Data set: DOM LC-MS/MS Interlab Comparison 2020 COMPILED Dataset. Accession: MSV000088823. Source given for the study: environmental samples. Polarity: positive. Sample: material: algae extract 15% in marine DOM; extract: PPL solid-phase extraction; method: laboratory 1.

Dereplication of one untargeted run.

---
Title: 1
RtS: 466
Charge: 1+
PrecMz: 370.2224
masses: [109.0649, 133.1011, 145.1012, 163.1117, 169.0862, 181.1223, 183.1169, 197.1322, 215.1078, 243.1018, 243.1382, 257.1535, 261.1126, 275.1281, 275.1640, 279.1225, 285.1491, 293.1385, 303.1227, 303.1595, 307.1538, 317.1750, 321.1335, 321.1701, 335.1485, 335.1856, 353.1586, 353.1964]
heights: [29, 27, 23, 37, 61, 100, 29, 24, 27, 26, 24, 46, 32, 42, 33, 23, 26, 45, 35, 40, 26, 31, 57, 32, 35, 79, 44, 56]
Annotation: C19H32NO6+; most likely C19H28O6 as [M+NH4]+. No structure assigned. Confidence 0.93.
Peak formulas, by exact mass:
- 109.0649 C7H9O+
- 133.1011 C10H13+
- 145.1012 C11H13+
- 163.1117 C11H15O+
- 169.0862 C9H13O3+
- 181.1223 C11H17O2+
- 183.1169 C14H15+
- 197.1322 C15H17+
- 243.1382 C16H19O2+
- 257.1535 C17H21O2+
- 275.1281 C16H19O4+ (loss of C3H13NO2)
- 275.1640 C17H23O3+ (loss of C2H9NO3)
- 285.1491 C18H21O3+ (loss of CH11NO3)
- 293.1385 C16H21O5+ (loss of C3H11NO)
- 303.1595 C18H23O4+ (loss of CH9NO2)
- 307.1538 C17H23O5+ (loss of C2H9NO)
- 317.1750 C19H25O4+ (loss of 2 H2O + NH3)
- 321.1701 C18H25O5+ (loss of CH7NO)
- 335.1856 C19H27O5+ (loss of H2O + NH3)
- 353.1964 C19H29O6+ (loss of NH3)

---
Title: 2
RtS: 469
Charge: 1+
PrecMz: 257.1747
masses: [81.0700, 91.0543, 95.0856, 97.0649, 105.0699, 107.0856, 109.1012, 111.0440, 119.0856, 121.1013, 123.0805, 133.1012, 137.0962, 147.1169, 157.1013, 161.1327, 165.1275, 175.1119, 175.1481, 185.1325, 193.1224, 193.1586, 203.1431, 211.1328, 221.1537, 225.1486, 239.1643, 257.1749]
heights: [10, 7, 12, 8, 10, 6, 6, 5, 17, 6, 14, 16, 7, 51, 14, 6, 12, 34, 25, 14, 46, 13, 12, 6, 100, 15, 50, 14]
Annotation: C14H25O4+; most likely C14H24O4 as [M+H]+. No structure assigned. Confidence 0.90.
Peak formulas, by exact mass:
- 81.0700 C6H9+
- 91.0543 C7H7+
- 95.0856 C7H11+
- 97.0649 C6H9O+
- 105.0699 C8H9+
- 107.0856 C8H11+
- 109.1012 C8H13+
- 111.0440 C6H7O2+
- 119.0856 C9H11+
- 121.1013 C9H13+
- 123.0805 C8H11O+
- 133.1012 C10H13+
- 137.0962 C9H13O+
- 147.1169 C11H15+
- 157.1013 C12H13+
- 161.1327 C12H17+ (loss of C2H8O4)
- 165.1275 C11H17O+ (loss of C3H8O3)
- 175.1119 C12H15O+ (loss of C2H10O3)
- 175.1481 C13H19+ (loss of CH6O4)
- 185.1325 C14H17+ (loss of H8O4)
- 193.1224 C12H17O2+ (loss of C2H8O2)
- 193.1586 C13H21O+ (loss of CH2O2 + H2O)
- 203.1431 C14H19O+ (loss of 3 H2O)
- 211.1328 C12H19O3+ (loss of C2H6O)
- 221.1537 C14H21O2+ (loss of 2 H2O)
- 225.1486 C13H21O3+ (loss of CH4O)
- 239.1643 C14H23O3+ (loss of H2O)
- 257.1749 C14H25O4+ precursor

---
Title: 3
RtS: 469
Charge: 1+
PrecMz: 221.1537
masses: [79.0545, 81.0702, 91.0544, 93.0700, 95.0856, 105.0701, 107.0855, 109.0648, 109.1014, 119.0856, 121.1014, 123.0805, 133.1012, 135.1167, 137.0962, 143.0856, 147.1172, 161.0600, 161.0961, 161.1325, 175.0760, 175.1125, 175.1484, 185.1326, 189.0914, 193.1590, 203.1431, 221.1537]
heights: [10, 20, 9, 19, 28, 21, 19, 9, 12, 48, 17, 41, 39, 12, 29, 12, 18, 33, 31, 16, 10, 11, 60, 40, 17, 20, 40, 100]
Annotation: Ion formula C14H21O2+; adduct and structure open. Confidence 1.00. Co-elutes with 2, which gives this ion as a fragment: possibly formed in the source.
Peak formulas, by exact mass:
- 79.0545 C6H7+
- 81.0702 C6H9+
- 91.0544 C7H7+
- 93.0700 C7H9+
- 95.0856 C7H11+
- 105.0701 C8H9+
- 107.0855 C8H11+
- 109.0648 C7H9O+
- 109.1014 C8H13+
- 119.0856 C9H11+
- 121.1014 C9H13+
- 123.0805 C8H11O+ (loss of C6H10O)
- 133.1012 C10H13+ (loss of C4H8O2)
- 135.1167 C10H15+ (loss of C4H6O2)
- 137.0962 C9H13O+ (loss of C5H8O)
- 143.0856 C11H11+ (loss of C3H10O2)
- 147.1172 C11H15+ (loss of C3H6O2)
- 161.0961 C11H13O+ (loss of C3H8O)
- 161.1325 C12H17+ (loss of C2H4O2)
- 175.1125 C12H15O+ (loss of C2H6O)
- 175.1484 C13H19+ (loss of CH2O2)
- 185.1326 C14H17+ (loss of 2 H2O)
- 193.1590 C13H21O+ (loss of CO)
- 203.1431 C14H19O+ (loss of H2O)
- 221.1537 C14H21O2+ precursor

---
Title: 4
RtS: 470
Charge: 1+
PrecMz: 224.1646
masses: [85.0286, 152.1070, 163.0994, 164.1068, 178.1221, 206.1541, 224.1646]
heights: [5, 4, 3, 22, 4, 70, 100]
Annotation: Ion formula C13H22NO2+; adduct and structure open. Confidence 0.99.
Peak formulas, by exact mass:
- 85.0286 C4H5O2+
- 152.1070 C9H14NO+ (loss of C4H8O)
- 164.1068 C10H14NO+ (loss of C3H8O)
- 178.1221 C11H16NO+ (loss of C2H6O)
- 206.1541 C13H20NO+ (loss of H2O)
- 224.1646 C13H22NO2+ precursor

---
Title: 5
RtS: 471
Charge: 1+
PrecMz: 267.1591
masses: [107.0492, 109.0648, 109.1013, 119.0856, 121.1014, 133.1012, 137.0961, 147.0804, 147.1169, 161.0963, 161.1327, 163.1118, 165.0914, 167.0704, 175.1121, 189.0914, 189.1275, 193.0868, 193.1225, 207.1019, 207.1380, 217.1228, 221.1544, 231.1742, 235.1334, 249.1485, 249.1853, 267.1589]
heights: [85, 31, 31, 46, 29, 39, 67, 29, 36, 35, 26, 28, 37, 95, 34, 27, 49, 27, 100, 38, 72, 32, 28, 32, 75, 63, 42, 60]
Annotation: Ion formula C15H23O4+; adduct and structure open. Confidence 1.00.
Peak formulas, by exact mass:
- 107.0492 C7H7O+
- 109.0648 C7H9O+
- 109.1013 C8H13+
- 119.0856 C9H11+
- 121.1014 C9H13+
- 133.1012 C10H13+
- 137.0961 C9H13O+
- 147.0804 C10H11O+
- 147.1169 C11H15+
- 161.0963 C11H13O+
- 161.1327 C12H17+
- 163.1118 C11H15O+
- 165.0914 C10H13O2+
- 167.0704 C9H11O3+
- 175.1121 C12H15O+ (loss of C3H8O3)
- 189.0914 C12H13O2+ (loss of C3H10O2)
- 189.1275 C13H17O+ (loss of C2H6O3)
- 193.0868 C11H13O3+ (loss of C4H10O)
- 193.1225 C12H17O2+ (loss of C3H6O2)
- 207.1019 C12H15O3+ (loss of C3H8O)
- 207.1380 C13H19O2+ (loss of C2H4O2)
- 217.1228 C14H17O2+ (loss of CH6O2)
- 221.1544 C14H21O2+ (loss of CH2O2)
- 235.1334 C14H19O3+ (loss of CH4O)
- 249.1485 C15H21O3+ (loss of H2O)
- 267.1589 C15H23O4+ precursor

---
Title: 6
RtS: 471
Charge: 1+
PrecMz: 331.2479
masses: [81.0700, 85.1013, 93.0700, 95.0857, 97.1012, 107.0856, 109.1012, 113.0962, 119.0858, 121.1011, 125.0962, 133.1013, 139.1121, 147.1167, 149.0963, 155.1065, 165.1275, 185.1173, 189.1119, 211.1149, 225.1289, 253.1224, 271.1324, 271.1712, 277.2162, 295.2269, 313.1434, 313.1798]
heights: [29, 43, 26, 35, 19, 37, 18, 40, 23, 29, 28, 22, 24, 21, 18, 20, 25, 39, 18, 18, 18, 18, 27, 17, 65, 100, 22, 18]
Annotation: C18H35O5+; most likely C18H34O5 as [M+H]+. No structure assigned. Confidence 0.92.
Peak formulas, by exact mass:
- 81.0700 C6H9+
- 85.1013 C6H13+
- 93.0700 C7H9+
- 95.0857 C7H11+
- 97.1012 C7H13+
- 107.0856 C8H11+
- 109.1012 C8H13+
- 113.0962 C7H13O+
- 119.0858 C9H11+
- 121.1011 C9H13+
- 125.0962 C8H13O+
- 133.1013 C10H13+
- 139.1121 C9H15O+
- 147.1167 C11H15+
- 149.0963 C10H13O+
- 155.1065 C9H15O2+
- 165.1275 C11H17O+
- 185.1173 C10H17O3+
- 189.1119 C9H17O4+
- 277.2162 C18H29O2+ (loss of 3 H2O)
- 295.2269 C18H31O3+ (loss of 2 H2O)

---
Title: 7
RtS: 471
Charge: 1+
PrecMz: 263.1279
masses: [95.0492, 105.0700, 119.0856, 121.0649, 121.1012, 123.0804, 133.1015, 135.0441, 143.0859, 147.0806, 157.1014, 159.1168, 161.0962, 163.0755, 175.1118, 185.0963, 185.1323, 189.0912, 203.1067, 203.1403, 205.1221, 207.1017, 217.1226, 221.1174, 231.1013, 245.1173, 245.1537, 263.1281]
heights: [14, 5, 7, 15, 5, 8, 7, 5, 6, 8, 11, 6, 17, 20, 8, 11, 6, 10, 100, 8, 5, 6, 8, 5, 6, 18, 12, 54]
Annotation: Ion formula C15H19O4+; adduct and structure open. Confidence 1.00.
Peak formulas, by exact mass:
- 95.0492 C6H7O+
- 105.0700 C8H9+
- 119.0856 C9H11+
- 121.0649 C8H9O+
- 121.1012 C9H13+
- 123.0804 C8H11O+
- 133.1015 C10H13+
- 135.0441 C8H7O2+
- 143.0859 C11H11+
- 147.0806 C10H11O+
- 157.1014 C12H13+
- 159.1168 C12H15+
- 161.0962 C11H13O+
- 163.0755 C10H11O2+
- 175.1118 C12H15O+ (loss of C3H4O3)
- 185.0963 C13H13O+ (loss of C2H6O3)
- 185.1323 C14H17+ (loss of CH2O4)
- 189.0912 C12H13O2+ (loss of C3H6O2)
- 203.1067 C13H15O2+ (loss of C2H4O2)
- 205.1221 C13H17O2+ (loss of C2H2O2)
- 207.1017 C12H15O3+ (loss of C3H4O)
- 217.1226 C14H17O2+ (loss of CH2O2)
- 221.1174 C13H17O3+ (loss of C2H2O)
- 231.1013 C14H15O3+ (loss of CH4O)
- 245.1173 C15H17O3+ (loss of H2O)
- 263.1281 C15H19O4+ precursor

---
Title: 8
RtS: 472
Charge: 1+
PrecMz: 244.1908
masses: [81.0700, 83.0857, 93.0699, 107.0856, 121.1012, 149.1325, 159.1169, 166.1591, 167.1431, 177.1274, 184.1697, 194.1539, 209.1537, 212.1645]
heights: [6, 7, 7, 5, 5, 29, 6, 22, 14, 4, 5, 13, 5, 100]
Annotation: C13H26NO3+; most likely C13H25NO3 as [M+H]+. No structure assigned. Class: Fatty Acyls. Confidence 1.00.
Peak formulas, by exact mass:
- 81.0700 C6H9+
- 83.0857 C6H11+
- 93.0699 C7H9+
- 107.0856 C8H11+
- 121.1012 C9H13+
- 149.1325 C11H17+ (loss of C2H9NO3)
- 159.1169 C12H15+ (loss of CH11NO3)
- 166.1591 C11H20N+ (loss of C2H6O3)
- 167.1431 C11H19O+ (loss of C2H7NO2)
- 177.1274 C12H17O+ (loss of CH9NO2)
- 184.1697 C11H22NO+ (loss of C2H4O2)
- 194.1539 C12H20NO+ (loss of CH6O2)
- 209.1537 C13H21O2+ (loss of H2O + NH3)
- 212.1645 C12H22NO2+ (loss of CH4O)

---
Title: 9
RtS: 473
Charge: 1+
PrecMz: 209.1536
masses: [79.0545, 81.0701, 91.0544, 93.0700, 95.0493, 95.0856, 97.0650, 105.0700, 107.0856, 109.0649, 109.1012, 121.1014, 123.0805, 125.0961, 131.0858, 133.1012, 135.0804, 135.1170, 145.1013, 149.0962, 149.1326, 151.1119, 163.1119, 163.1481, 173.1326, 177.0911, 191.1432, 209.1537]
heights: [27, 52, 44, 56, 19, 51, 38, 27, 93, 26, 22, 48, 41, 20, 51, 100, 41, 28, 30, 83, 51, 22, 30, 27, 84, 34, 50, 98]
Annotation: Ion formula C13H21O2+; adduct and structure open. Confidence 1.00.
Peak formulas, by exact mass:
- 79.0545 C6H7+
- 81.0701 C6H9+
- 91.0544 C7H7+
- 93.0700 C7H9+
- 95.0493 C6H7O+
- 95.0856 C7H11+
- 97.0650 C6H9O+
- 105.0700 C8H9+
- 107.0856 C8H11+
- 109.0649 C7H9O+
- 109.1012 C8H13+
- 121.1014 C9H13+ (loss of C4H8O2)
- 123.0805 C8H11O+ (loss of C5H10O)
- 125.0961 C8H13O+ (loss of C5H8O)
- 131.0858 C10H11+ (loss of C3H10O2)
- 133.1012 C10H13+ (loss of C3H8O2)
- 135.0804 C9H11O+ (loss of C4H10O)
- 135.1170 C10H15+ (loss of C3H6O2)
- 145.1013 C11H13+ (loss of C2H8O2)
- 149.0962 C10H13O+ (loss of C3H8O)
- 149.1326 C11H17+ (loss of C2H4O2)
- 151.1119 C10H15O+ (loss of C3H6O)
- 163.1119 C11H15O+ (loss of C2H6O)
- 163.1481 C12H19+ (loss of CH2O2)
- 173.1326 C13H17+ (loss of 2 H2O)
- 191.1432 C13H19O+ (loss of H2O)
- 209.1537 C13H21O2+ precursor

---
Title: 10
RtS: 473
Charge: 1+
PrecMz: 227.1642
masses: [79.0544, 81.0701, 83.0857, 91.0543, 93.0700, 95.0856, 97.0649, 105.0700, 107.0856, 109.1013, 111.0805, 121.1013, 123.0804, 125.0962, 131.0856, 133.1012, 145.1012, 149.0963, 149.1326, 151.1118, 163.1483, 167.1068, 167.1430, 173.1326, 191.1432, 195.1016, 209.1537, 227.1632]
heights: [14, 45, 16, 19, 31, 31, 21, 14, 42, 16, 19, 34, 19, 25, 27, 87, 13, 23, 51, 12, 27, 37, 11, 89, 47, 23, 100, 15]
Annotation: Ion formula C13H23O3+; adduct and structure open. Confidence 1.00.
Peak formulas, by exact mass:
- 79.0544 C6H7+
- 81.0701 C6H9+
- 83.0857 C6H11+
- 91.0543 C7H7+
- 93.0700 C7H9+
- 95.0856 C7H11+
- 97.0649 C6H9O+
- 105.0700 C8H9+
- 107.0856 C8H11+
- 109.1013 C8H13+
- 111.0805 C7H11O+
- 121.1013 C9H13+
- 123.0804 C8H11O+
- 125.0962 C8H13O+
- 131.0856 C10H11+ (loss of C3H12O3)
- 133.1012 C10H13+ (loss of C3H10O3)
- 145.1012 C11H13+ (loss of C2H10O3)
- 149.0963 C10H13O+ (loss of C3H10O2)
- 149.1326 C11H17+ (loss of C2H6O3)
- 151.1118 C10H15O+ (loss of C3H8O2)
- 163.1483 C12H19+ (loss of CH2O2 + H2O)
- 167.1068 C10H15O2+ (loss of C3H8O)
- 167.1430 C11H19O+ (loss of C2H4O2)
- 173.1326 C13H17+ (loss of 3 H2O)
- 191.1432 C13H19O+ (loss of 2 H2O)
- 209.1537 C13H21O2+ (loss of H2O)
- 227.1632 C13H23O3+ precursor

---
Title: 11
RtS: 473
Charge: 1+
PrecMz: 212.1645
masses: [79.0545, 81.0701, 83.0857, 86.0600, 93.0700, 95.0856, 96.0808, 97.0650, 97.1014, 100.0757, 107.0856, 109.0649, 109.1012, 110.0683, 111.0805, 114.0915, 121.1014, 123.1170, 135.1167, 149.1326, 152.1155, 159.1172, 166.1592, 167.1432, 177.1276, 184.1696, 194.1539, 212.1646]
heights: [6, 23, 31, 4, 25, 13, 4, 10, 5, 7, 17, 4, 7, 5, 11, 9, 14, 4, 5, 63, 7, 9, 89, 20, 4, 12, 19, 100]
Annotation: Ion formula C12H22NO2+; adduct and structure open. Confidence 1.00.
Peak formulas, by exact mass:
- 79.0545 C6H7+
- 81.0701 C6H9+
- 83.0857 C6H11+
- 86.0600 C4H8NO+
- 93.0700 C7H9+
- 95.0856 C7H11+
- 96.0808 C6H10N+
- 97.0650 C6H9O+
- 97.1014 C7H13+
- 100.0757 C5H10NO+
- 107.0856 C8H11+
- 109.0649 C7H9O+
- 109.1012 C8H13+
- 111.0805 C7H11O+
- 114.0915 C6H12NO+ (loss of C6H10O)
- 121.1014 C9H13+ (loss of C3H9NO2)
- 123.1170 C9H15+ (loss of C3H7NO2)
- 135.1167 C10H15+ (loss of C2H7NO2)
- 149.1326 C11H17+ (loss of CH5NO2)
- 159.1172 C12H15+ (loss of 2 H2O + NH3)
- 166.1592 C11H20N+ (loss of CH2O2)
- 167.1432 C11H19O+ (loss of CH3NO)
- 177.1276 C12H17O+ (loss of H2O + NH3)
- 184.1696 C11H22NO+ (loss of CO)
- 194.1539 C12H20NO+ (loss of H2O)
- 212.1646 C12H22NO2+ precursor

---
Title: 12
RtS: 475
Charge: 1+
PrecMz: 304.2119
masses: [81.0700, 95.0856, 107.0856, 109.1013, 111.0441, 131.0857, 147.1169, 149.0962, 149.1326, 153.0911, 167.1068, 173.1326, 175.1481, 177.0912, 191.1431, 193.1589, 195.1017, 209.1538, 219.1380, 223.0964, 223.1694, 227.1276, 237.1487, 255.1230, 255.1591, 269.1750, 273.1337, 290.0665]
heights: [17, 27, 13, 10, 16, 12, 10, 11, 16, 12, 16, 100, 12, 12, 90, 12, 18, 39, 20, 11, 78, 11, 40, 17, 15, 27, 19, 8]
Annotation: C15H30NO5+; most likely C15H26O5 as [M+NH4]+. No structure assigned. Confidence 0.98.
Peak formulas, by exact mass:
- 81.0700 C6H9+
- 95.0856 C7H11+
- 107.0856 C8H11+
- 109.1013 C8H13+
- 111.0441 C6H7O2+
- 131.0857 C10H11+
- 147.1169 C11H15+
- 149.0962 C10H13O+
- 149.1326 C11H17+
- 153.0911 C9H13O2+
- 167.1068 C10H15O2+
- 173.1326 C13H17+
- 175.1481 C13H19+
- 191.1431 C13H19O+
- 193.1589 C13H21O+
- 209.1538 C13H21O2+ (loss of C2H9NO3)
- 219.1380 C14H19O2+ (loss of CH11NO3)
- 223.1694 C14H23O2+ (loss of CH7NO3)
- 227.1276 C12H19O4+ (loss of C3H11NO)
- 237.1487 C14H21O3+ (loss of CH9NO2)
- 255.1591 C14H23O4+ (loss of CH7NO)
- 269.1750 C15H25O4+ (loss of H2O + NH3)

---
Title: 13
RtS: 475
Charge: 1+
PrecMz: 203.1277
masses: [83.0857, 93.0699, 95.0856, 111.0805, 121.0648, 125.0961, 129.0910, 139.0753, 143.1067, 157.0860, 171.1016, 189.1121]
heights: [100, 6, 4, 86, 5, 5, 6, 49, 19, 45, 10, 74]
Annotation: C10H19O4+; most likely C10H18O4 as [M+H]+. No structure assigned. Confidence 0.99.
Peak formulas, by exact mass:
- 83.0857 C6H11+
- 93.0699 C7H9+
- 95.0856 C7H11+
- 111.0805 C7H11O+ (loss of C3H8O3)
- 121.0648 C8H9O+ (loss of C2H10O3)
- 125.0961 C8H13O+ (loss of C2H6O3)
- 129.0910 C7H13O2+ (loss of C3H6O2)
- 139.0753 C8H11O2+ (loss of C2H8O2)
- 143.1067 C8H15O2+ (loss of C2H4O2)
- 157.0860 C8H13O3+ (loss of C2H6O)
- 171.1016 C9H15O3+ (loss of CH4O)
- 189.1121 C9H17O4+ (loss of CH2)
Chance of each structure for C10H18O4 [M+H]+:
- 8-ethoxy-8-oxooctanoic acid, CCOC(=O)CCCCCCC(=O)O, p=18%
- Dimethyl suberate, COC(=O)CCCCCCC(=O)OC, p=13%
- Sebacic acid, O=C(O)CCCCCCCCC(=O)O, p=9%
- COC(=O)CCCCCCCC(=O)O, p=8%
- none of these, p=52%

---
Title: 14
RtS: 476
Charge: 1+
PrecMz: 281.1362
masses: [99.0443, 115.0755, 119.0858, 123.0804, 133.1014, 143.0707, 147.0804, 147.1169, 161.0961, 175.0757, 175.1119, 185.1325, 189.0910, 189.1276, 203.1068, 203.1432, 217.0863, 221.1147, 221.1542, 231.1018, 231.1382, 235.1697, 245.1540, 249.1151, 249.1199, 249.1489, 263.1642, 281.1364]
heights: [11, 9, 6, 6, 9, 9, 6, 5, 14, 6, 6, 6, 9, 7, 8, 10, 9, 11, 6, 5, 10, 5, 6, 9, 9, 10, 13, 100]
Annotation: C13H22NaO5+; most likely C13H22O5 as [M+Na]+. No structure assigned. This ion alone may not settle the call. Confidence 0.90.
Peak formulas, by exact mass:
- 99.0443 C5H7O2+
- 115.0755 C6H11O2+
- 119.0858 C9H11+
- 123.0804 C8H11O+
- 133.1014 C10H13+
- 143.0707 C7H11O3+
- 147.0804 C10H11O+
- 147.1169 C11H15+
- 161.0961 C11H13O+
- 175.0757 C11H11O2+
- 175.1119 C12H15O+
- 189.0910 C12H13O2+ (loss of CH9NaO3)
- 189.1276 C13H17O+ (loss of H5NaO4)
- 203.1068 C13H15O2+ (loss of H7NaO3)
- 221.1147 C11H18NaO3+ (loss of C2H4O2)
- 281.1364 C13H22NaO5+ precursor

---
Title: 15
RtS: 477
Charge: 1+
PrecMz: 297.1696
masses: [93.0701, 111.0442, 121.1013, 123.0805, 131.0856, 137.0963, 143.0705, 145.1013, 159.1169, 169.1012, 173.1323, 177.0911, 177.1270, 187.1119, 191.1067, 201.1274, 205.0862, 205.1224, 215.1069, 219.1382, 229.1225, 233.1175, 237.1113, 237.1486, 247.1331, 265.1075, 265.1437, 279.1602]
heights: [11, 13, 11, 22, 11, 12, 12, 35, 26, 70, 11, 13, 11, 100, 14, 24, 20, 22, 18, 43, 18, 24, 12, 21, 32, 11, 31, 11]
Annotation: Ion formula C16H25O5+; adduct and structure open. Confidence 1.00.
Peak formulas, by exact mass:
- 93.0701 C7H9+
- 111.0442 C6H7O2+
- 121.1013 C9H13+
- 123.0805 C8H11O+
- 131.0856 C10H11+
- 137.0963 C9H13O+
- 143.0705 C7H11O3+
- 145.1013 C11H13+
- 159.1169 C12H15+
- 169.1012 C13H13+
- 173.1323 C13H17+
- 177.0911 C11H13O2+
- 177.1270 C12H17O+
- 187.1119 C13H15O+
- 191.1067 C12H15O2+
- 201.1274 C14H17O+ (loss of C2H8O4)
- 205.1224 C13H17O2+ (loss of C3H8O3)
- 215.1069 C14H15O2+ (loss of C2H10O3)
- 219.1382 C14H19O2+ (loss of C2H6O3)
- 229.1225 C15H17O2+ (loss of CH8O3)
- 233.1175 C14H17O3+ (loss of C2H8O2)
- 237.1113 C13H17O4+ (loss of C3H8O)
- 237.1486 C14H21O3+ (loss of C2H4O2)
- 247.1331 C15H19O3+ (loss of CH6O2)
- 265.1437 C15H21O4+ (loss of CH4O)
- 279.1602 C16H23O4+ (loss of H2O)

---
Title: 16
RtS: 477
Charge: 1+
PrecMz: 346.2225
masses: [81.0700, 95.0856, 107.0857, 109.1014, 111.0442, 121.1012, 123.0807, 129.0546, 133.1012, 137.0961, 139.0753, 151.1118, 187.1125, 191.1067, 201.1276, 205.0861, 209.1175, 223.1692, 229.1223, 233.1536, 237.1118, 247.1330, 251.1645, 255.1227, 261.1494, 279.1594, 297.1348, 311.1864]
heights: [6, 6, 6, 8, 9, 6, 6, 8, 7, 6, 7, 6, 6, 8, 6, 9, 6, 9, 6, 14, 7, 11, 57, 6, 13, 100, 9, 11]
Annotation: C17H32NO6+; most likely C17H28O6 as [M+NH4]+. No structure assigned. Confidence 0.99.
Peak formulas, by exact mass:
- 81.0700 C6H9+
- 95.0856 C7H11+
- 107.0857 C8H11+
- 109.1014 C8H13+
- 111.0442 C6H7O2+
- 121.1012 C9H13+
- 123.0807 C8H11O+
- 129.0546 C6H9O3+
- 133.1012 C10H13+
- 137.0961 C9H13O+
- 139.0753 C8H11O2+
- 151.1118 C10H15O+
- 187.1125 C13H15O+
- 201.1276 C14H17O+
- 223.1692 C14H23O2+
- 229.1223 C15H17O2+
- 233.1536 C15H21O2+
- 247.1330 C15H19O3+ (loss of C2H13NO3)
- 251.1645 C15H23O3+ (loss of C2H9NO3)
- 261.1494 C16H21O3+ (loss of CH11NO3)
- 279.1594 C16H23O4+ (loss of CH9NO2)
- 311.1864 C17H27O5+ (loss of H2O + NH3)

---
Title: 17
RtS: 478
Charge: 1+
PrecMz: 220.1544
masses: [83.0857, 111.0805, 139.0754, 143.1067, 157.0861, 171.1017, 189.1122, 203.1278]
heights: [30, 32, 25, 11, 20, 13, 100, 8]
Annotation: C10H22NO4+; most likely C10H18O4 as [M+NH4]+. No structure assigned. Confidence 0.99.
Peak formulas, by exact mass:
- 83.0857 C6H11+
- 111.0805 C7H11O+
- 139.0754 C8H11O2+ (loss of C2H11NO2)
- 143.1067 C8H15O2+ (loss of C2H7NO2)
- 157.0861 C8H13O3+ (loss of C2H9NO)
- 171.1017 C9H15O3+ (loss of CH7NO)
- 189.1122 C9H17O4+ (loss of CH5N)
- 203.1278 C10H19O4+ (loss of NH3)
Chance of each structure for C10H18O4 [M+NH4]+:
- Dimethyl suberate, COC(=O)CCCCCCC(=O)OC, p=43%
- COC(=O)CCCCCCCC(=O)O, p=4%
- Sebacic acid, O=C(O)CCCCCCCCC(=O)O, p=3%
- none of these, p=50%

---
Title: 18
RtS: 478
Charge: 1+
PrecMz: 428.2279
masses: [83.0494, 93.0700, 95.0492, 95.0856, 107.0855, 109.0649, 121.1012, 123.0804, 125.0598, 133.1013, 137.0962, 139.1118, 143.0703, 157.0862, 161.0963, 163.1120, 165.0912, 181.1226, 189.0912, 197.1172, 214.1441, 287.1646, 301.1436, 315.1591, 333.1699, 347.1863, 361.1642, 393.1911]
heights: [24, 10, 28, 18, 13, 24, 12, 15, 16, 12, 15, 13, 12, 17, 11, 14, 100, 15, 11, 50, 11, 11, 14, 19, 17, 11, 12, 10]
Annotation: C21H34NO8+; most likely C21H30O8 as [M+NH4]+. No structure assigned. Confidence 0.96.
Peak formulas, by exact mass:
- 83.0494 C5H7O+
- 93.0700 C7H9+
- 95.0492 C6H7O+
- 95.0856 C7H11+
- 107.0855 C8H11+
- 109.0649 C7H9O+
- 121.1012 C9H13+
- 123.0804 C8H11O+
- 125.0598 C7H9O2+
- 133.1013 C10H13+
- 137.0962 C9H13O+
- 139.1118 C9H15O+
- 143.0703 C7H11O3+
- 157.0862 C8H13O3+
- 161.0963 C11H13O+
- 163.1120 C11H15O+
- 165.0912 C10H13O2+
- 181.1226 C11H17O2+
- 189.0912 C12H13O2+
- 197.1172 C11H17O3+
- 214.1441 C11H20NO3+
- 287.1646 C18H23O3+
- 301.1436 C18H21O4+
- 315.1591 C19H23O4+
- 333.1699 C19H25O5+ (loss of C2H9NO3)
- 347.1863 C20H27O5+ (loss of CH7NO3)
- 361.1642 C20H25O6+ (loss of CH9NO2)
- 393.1911 C21H29O7+ (loss of H2O + NH3)

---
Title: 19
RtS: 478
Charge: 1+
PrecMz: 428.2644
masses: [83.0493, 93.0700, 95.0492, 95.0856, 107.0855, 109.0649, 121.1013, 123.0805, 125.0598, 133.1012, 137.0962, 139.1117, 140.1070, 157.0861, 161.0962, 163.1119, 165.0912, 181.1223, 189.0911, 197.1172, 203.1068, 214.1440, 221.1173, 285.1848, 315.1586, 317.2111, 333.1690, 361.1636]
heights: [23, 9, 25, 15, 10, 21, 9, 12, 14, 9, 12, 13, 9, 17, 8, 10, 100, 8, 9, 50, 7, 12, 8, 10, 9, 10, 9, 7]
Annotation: Ion formula C22H38NO7+; adduct and structure open. Confidence 1.00.
Peak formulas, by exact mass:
- 83.0493 C5H7O+
- 93.0700 C7H9+
- 95.0492 C6H7O+
- 95.0856 C7H11+
- 107.0855 C8H11+
- 109.0649 C7H9O+
- 121.1013 C9H13+
- 123.0805 C8H11O+
- 125.0598 C7H9O2+
- 133.1012 C10H13+
- 137.0962 C9H13O+
- 139.1117 C9H15O+
- 140.1070 C8H14NO+
- 157.0861 C8H13O3+
- 161.0962 C11H13O+
- 163.1119 C11H15O+
- 165.0912 C10H13O2+
- 181.1223 C11H17O2+
- 189.0911 C12H13O2+
- 197.1172 C11H17O3+
- 203.1068 C13H15O2+
- 214.1440 C11H20NO3+
- 221.1173 C13H17O3+
- 285.1848 C19H25O2+
- 315.1586 C19H23O4+
- 317.2111 C20H29O3+
- 333.1690 C19H25O5+ (loss of C3H13NO2)

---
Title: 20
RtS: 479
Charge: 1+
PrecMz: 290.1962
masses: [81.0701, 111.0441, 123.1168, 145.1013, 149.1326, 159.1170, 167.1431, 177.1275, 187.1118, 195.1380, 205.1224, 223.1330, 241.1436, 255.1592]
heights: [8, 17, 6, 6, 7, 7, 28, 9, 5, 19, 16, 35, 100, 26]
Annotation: Ion formula C14H28NO5+; adduct and structure open. Confidence 1.00.
Peak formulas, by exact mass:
- 81.0701 C6H9+
- 111.0441 C6H7O2+
- 123.1168 C9H15+
- 145.1013 C11H13+
- 149.1326 C11H17+
- 159.1170 C12H15+
- 167.1431 C11H19O+
- 177.1275 C12H17O+
- 187.1118 C13H15O+
- 195.1380 C12H19O2+ (loss of C2H9NO3)
- 205.1224 C13H17O2+ (loss of CH11NO3)
- 223.1330 C13H19O3+ (loss of CH9NO2)
- 241.1436 C13H21O4+ (loss of CH7NO)
- 255.1592 C14H23O4+ (loss of H2O + NH3)

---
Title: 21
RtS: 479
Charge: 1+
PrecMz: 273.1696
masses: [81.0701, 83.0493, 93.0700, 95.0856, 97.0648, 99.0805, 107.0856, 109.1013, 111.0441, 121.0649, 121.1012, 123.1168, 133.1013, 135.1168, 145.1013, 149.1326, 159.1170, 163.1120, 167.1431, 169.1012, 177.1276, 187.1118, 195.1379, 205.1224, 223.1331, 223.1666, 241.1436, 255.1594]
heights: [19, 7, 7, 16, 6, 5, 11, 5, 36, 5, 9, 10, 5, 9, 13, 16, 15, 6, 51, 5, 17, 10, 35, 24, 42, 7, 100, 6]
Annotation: C14H25O5+; most likely C14H24O5 as [M+H]+. No structure assigned. Confidence 1.00.
Peak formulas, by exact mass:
- 81.0701 C6H9+
- 83.0493 C5H7O+
- 93.0700 C7H9+
- 95.0856 C7H11+
- 97.0648 C6H9O+
- 99.0805 C6H11O+
- 107.0856 C8H11+
- 109.1013 C8H13+
- 111.0441 C6H7O2+
- 121.0649 C8H9O+
- 121.1012 C9H13+
- 123.1168 C9H15+
- 133.1013 C10H13+
- 135.1168 C10H15+
- 145.1013 C11H13+
- 149.1326 C11H17+
- 159.1170 C12H15+
- 163.1120 C11H15O+
- 167.1431 C11H19O+
- 169.1012 C13H13+
- 177.1276 C12H17O+ (loss of C2H8O4)
- 187.1118 C13H15O+ (loss of CH10O4)
- 195.1379 C12H19O2+ (loss of C2H6O3)
- 205.1224 C13H17O2+ (loss of CH8O3)
- 223.1331 C13H19O3+ (loss of CH6O2)
- 241.1436 C13H21O4+ (loss of CH4O)
- 255.1594 C14H23O4+ (loss of H2O)

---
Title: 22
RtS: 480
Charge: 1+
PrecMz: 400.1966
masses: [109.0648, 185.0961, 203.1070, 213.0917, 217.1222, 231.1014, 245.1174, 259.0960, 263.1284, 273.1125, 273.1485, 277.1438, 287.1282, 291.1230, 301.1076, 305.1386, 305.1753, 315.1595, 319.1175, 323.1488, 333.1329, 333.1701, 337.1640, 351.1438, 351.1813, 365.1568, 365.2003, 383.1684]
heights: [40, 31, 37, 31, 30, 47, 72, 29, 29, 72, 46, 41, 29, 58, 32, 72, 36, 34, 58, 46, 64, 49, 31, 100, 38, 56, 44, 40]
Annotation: C19H30NO8+; most likely C19H26O8 as [M+NH4]+. No structure assigned. Confidence 0.97.
Peak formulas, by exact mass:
- 109.0648 C7H9O+
- 185.0961 C13H13O+
- 203.1070 C13H15O2+
- 213.0917 C14H13O2+
- 217.1222 C14H17O2+
- 263.1284 C15H19O4+
- 273.1125 C16H17O4+
- 273.1485 C17H21O3+
- 277.1438 C16H21O4+
- 287.1282 C17H19O4+
- 291.1230 C16H19O5+
- 301.1076 C17H17O5+ (loss of C2H13NO3)
- 305.1386 C17H21O5+ (loss of C2H9NO3)
- 305.1753 C18H25O4+ (loss of CH5NO4)
- 319.1175 C17H19O6+ (loss of C2H11NO2)
- 323.1488 C17H23O6+ (loss of C2H7NO2)
- 333.1329 C18H21O6+ (loss of CH9NO2)
- 337.1640 C18H25O6+ (loss of CH5NO2)
- 351.1438 C18H23O7+ (loss of CH7NO)
